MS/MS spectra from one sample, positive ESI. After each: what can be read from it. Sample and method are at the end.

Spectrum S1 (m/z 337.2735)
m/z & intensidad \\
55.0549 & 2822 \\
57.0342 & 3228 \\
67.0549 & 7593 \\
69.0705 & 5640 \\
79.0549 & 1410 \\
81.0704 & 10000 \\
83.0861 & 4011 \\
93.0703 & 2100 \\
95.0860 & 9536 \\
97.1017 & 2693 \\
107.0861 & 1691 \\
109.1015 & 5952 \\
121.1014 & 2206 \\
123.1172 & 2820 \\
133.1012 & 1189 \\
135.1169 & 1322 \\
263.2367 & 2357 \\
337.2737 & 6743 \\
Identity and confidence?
Ion formula C21H37O3+; adduct and structure open. (p = 1.00). Retention 645 s.
Annotated peaks: m/z 337.2737 C21H37O3+ precursor; m/z 135.1169 C10H15+; m/z 133.1012 C10H13+; m/z 123.1172 C9H15+; m/z 121.1014 C9H13+; m/z 109.1015 C8H13+; m/z 107.0861 C8H11+; m/z 97.1017 C7H13+; m/z 95.0860 C7H11+; m/z 93.0703 C7H9+; m/z 83.0861 C6H11+; m/z 81.0704 C6H9+; m/z 79.0549 C6H7+; m/z 69.0705 C5H9+; m/z 67.0549 C5H7+; m/z 57.0342 C3H5O+; m/z 55.0549 C4H7+

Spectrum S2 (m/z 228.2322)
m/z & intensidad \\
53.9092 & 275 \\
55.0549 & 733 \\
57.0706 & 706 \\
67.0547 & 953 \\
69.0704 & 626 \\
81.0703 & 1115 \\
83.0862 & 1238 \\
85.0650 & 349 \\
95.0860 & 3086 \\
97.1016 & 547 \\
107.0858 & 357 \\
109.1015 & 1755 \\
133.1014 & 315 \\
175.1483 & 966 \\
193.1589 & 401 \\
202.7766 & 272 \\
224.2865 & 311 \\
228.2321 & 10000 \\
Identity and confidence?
Ion formula C14H30NO+; adduct and structure open. (p = 1.00). Retention 566 s.
Annotated peaks: m/z 228.2321 C14H30NO+ precursor; m/z 109.1015 C8H13+; m/z 107.0858 C8H11+; m/z 97.1016 C7H13+; m/z 95.0860 C7H11+; m/z 85.0650 C5H9O+; m/z 83.0862 C6H11+; m/z 81.0703 C6H9+; m/z 69.0704 C5H9+; m/z 67.0547 C5H7+; m/z 57.0706 C4H9+; m/z 55.0549 C4H7+

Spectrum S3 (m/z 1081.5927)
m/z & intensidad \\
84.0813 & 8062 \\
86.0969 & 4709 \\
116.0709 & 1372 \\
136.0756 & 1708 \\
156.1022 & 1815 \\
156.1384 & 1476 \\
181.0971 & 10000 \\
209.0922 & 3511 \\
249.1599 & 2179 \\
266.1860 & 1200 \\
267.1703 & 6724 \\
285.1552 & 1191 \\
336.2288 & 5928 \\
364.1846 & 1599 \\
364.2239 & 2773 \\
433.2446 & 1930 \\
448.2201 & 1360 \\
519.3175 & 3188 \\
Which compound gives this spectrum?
C53H80N10O14, [M+H]+: nostopeptolide A1 or an isomer (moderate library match). CCCC(=O)NC(C(=O)NC1COC(=O)C2CCCN2C(=O)C(Cc2ccc(O)cc2)NC(=O)C(CC(N)=O)NC(=O)CNC(=O)C(CC(C)C)NC(=O)CC(=O)C(CC(C)C)NC(=O)C2CC(C)CN2C1=O)C(C)CC. Retention 569 s.
Annotated peaks: m/z 364.2239 C19H30N3O4+; m/z 336.2288 C18H30N3O3+; m/z 285.1552 C11H25O8+; m/z 267.1703 C14H23N2O3+; m/z 249.1599 C14H21N2O2+; m/z 209.0922 C10H13N2O3+; m/z 181.0971 C9H13N2O2+; m/z 116.0709 C5H10NO2+; m/z 84.0813 C5H10N+

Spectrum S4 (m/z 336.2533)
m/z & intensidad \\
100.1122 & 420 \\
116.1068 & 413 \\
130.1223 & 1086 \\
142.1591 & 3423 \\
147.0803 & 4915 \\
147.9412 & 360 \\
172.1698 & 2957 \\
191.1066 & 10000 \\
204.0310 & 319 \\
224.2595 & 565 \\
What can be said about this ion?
Ion formula C20H34NO3+; adduct and structure open. (p = 0.98). Retention 508 s.
Annotated peaks: m/z 191.1066 C12H15O2+; m/z 172.1698 C10H22NO+; m/z 147.0803 C10H11O+; m/z 142.1591 C9H20N+; m/z 130.1223 C7H16NO+; m/z 116.1068 C6H14NO+; m/z 100.1122 C6H14N+

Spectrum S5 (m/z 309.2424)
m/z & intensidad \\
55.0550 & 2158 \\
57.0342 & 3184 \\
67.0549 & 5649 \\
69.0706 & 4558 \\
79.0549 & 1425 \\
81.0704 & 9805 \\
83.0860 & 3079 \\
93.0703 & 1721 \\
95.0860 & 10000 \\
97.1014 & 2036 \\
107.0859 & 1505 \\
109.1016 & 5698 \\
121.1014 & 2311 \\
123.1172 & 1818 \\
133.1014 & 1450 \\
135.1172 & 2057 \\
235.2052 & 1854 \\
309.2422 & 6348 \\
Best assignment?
Ion formula C19H33O3+; adduct and structure open. (p = 1.00). Retention 664 s.
Annotated peaks: m/z 309.2422 C19H33O3+ precursor; m/z 135.1172 C10H15+; m/z 133.1014 C10H13+; m/z 123.1172 C9H15+; m/z 121.1014 C9H13+; m/z 109.1016 C8H13+; m/z 107.0859 C8H11+; m/z 97.1014 C7H13+; m/z 95.0860 C7H11+; m/z 93.0703 C7H9+; m/z 83.0860 C6H11+; m/z 81.0704 C6H9+; m/z 79.0549 C6H7+; m/z 69.0706 C5H9+; m/z 67.0549 C5H7+; m/z 57.0342 C3H5O+; m/z 55.0550 C4H7+

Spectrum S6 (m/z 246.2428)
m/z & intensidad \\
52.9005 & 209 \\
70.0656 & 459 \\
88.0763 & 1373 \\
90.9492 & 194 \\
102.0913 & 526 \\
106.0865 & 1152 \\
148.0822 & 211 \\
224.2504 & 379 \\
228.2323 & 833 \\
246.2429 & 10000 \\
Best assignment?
Ion formula C14H32NO2+; adduct and structure open. (p = 1.00). Retention 431 s.
Annotated peaks: m/z 246.2429 C14H32NO2+ precursor; m/z 228.2323 C14H30NO+ (H2O lost)

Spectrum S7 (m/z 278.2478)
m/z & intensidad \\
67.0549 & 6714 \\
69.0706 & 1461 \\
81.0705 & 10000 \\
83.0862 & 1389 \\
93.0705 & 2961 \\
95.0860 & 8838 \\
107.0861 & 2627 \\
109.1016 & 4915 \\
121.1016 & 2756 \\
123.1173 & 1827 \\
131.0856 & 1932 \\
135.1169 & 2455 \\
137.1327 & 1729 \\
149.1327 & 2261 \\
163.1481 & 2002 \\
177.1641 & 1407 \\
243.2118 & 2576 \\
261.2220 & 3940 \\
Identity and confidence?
Ion formula C18H32NO+; adduct and structure open. (p = 0.98). Retention 666 s.
Annotated peaks: m/z 261.2220 C18H29O+ (NH3 lost); m/z 243.2118 C18H27+ (H2O + NH3 lost); m/z 177.1641 C13H21+; m/z 163.1481 C12H19+; m/z 149.1327 C11H17+; m/z 137.1327 C10H17+; m/z 135.1169 C10H15+; m/z 131.0856 C10H11+; m/z 123.1173 C9H15+; m/z 121.1016 C9H13+; m/z 109.1016 C8H13+; m/z 107.0861 C8H11+; m/z 95.0860 C7H11+; m/z 93.0705 C7H9+; m/z 83.0862 C6H11+; m/z 81.0705 C6H9+; m/z 69.0706 C5H9+; m/z 67.0549 C5H7+

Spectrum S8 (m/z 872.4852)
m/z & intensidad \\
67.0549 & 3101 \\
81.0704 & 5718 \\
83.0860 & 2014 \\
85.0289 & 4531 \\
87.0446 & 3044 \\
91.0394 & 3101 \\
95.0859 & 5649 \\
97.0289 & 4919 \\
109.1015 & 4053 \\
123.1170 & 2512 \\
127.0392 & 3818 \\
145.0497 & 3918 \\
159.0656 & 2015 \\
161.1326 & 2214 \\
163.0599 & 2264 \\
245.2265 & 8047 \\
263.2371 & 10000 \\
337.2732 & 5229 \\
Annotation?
Ion C40H74NO19+, likely [M+NH4]+ of C40H70O19; structure open. (p = 0.91). Retention 651 s.
Annotated peaks: m/z 263.2371 C18H31O+; m/z 245.2265 C18H29+; m/z 163.0599 C6H11O5+; m/z 161.1326 C12H17+; m/z 159.0656 C7H11O4+; m/z 145.0497 C6H9O4+; m/z 127.0392 C6H7O3+; m/z 123.1170 C9H15+; m/z 109.1015 C8H13+; m/z 97.0289 C5H5O2+; m/z 95.0859 C7H11+; m/z 91.0394 C3H7O3+; m/z 87.0446 C4H7O2+; m/z 85.0289 C4H5O2+; m/z 83.0860 C6H11+; m/z 81.0704 C6H9+; m/z 67.0549 C5H7+

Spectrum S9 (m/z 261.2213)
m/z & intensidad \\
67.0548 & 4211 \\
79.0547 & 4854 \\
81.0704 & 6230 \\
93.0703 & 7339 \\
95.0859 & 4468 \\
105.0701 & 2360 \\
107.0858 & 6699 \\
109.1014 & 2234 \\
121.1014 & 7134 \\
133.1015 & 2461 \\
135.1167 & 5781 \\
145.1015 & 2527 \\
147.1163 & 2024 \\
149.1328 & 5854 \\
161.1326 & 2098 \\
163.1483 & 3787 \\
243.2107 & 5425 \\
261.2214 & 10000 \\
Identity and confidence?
Ion formula C18H29O+; adduct and structure open. (p = 1.00). Retention 675 s.
Annotated peaks: m/z 261.2214 C18H29O+ precursor; m/z 243.2107 C18H27+ (H2O lost); m/z 163.1483 C12H19+ (C6H10O lost); m/z 161.1326 C12H17+; m/z 149.1328 C11H17+; m/z 147.1163 C11H15+; m/z 145.1015 C11H13+; m/z 135.1167 C10H15+; m/z 133.1015 C10H13+; m/z 121.1014 C9H13+; m/z 109.1014 C8H13+; m/z 107.0858 C8H11+; m/z 105.0701 C8H9+; m/z 95.0859 C7H11+; m/z 93.0703 C7H9+; m/z 81.0704 C6H9+; m/z 79.0547 C6H7+; m/z 67.0548 C5H7+

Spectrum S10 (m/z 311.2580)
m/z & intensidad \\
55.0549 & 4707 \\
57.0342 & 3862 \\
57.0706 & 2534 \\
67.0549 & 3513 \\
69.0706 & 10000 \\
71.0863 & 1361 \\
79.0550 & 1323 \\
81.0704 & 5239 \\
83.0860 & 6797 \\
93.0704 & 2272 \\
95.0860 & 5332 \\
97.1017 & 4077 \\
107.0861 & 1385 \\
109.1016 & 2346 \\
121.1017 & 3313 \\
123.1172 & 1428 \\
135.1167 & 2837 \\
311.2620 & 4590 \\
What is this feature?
Ion formula C19H35O3+; adduct and structure open. Likely class: Glycerolipids. (p = 1.00). Retention 651 s.
Annotated peaks: m/z 311.2620 C19H35O3+ precursor; m/z 135.1167 C10H15+; m/z 123.1172 C9H15+; m/z 121.1017 C9H13+; m/z 109.1016 C8H13+; m/z 107.0861 C8H11+; m/z 97.1017 C7H13+; m/z 95.0860 C7H11+; m/z 93.0704 C7H9+; m/z 83.0860 C6H11+; m/z 81.0704 C6H9+; m/z 79.0550 C6H7+; m/z 71.0863 C5H11+; m/z 69.0706 C5H9+; m/z 67.0549 C5H7+; m/z 57.0706 C4H9+; m/z 57.0342 C3H5O+; m/z 55.0549 C4H7+

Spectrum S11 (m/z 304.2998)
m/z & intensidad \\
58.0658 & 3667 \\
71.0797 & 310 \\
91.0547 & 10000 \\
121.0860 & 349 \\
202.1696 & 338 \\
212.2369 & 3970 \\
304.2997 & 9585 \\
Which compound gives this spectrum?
Benzododecinium, CCCCCCCCCCCC[N+](C)(C)Cc1ccccc1 or a close isomer (C21H38N, [M]+). Likely class: Benzene and substituted derivatives. (p = 0.97). Retention 627 s.
Possible structures for C21H38N [M]+ (probability): Benzododecinium, CCCCCCCCCCCC[N+](C)(C)Cc1ccccc1, p=0.97; something else, p=0.03
Annotated peaks: m/z 304.2997 C21H38N+ precursor; m/z 212.2369 C14H30N+ (C7H8 lost); m/z 91.0547 C7H7+; m/z 58.0658 C3H8N+

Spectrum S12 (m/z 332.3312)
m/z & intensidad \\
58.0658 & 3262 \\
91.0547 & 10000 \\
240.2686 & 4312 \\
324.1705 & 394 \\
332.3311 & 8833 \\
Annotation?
Benzyl-dimethyl-tetradecylammonium, CCCCCCCCCCCCCC[N+](C)(C)Cc1ccccc1 or a close isomer (C23H42N, [M]+). (p = 0.97). Retention 661 s.
Possible structures for C23H42N [M]+ (probability): Benzyl-dimethyl-tetradecylammonium, CCCCCCCCCCCCCC[N+](C)(C)Cc1ccccc1, p=0.97; something else, p=0.03
Annotated peaks: m/z 332.3311 C23H42N+ precursor; m/z 240.2686 C16H34N+ (C7H8 lost); m/z 91.0547 C7H7+; m/z 58.0658 C3H8N+

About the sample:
Species: Nostoc punctiforme PCC 73102
MS platform: Q Exactive HF
Study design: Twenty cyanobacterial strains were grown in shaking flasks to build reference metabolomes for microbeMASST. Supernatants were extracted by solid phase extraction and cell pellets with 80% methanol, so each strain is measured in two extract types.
Extract: 80% methanol
Material: cell pellet
Setting: shaking flask culture
Title: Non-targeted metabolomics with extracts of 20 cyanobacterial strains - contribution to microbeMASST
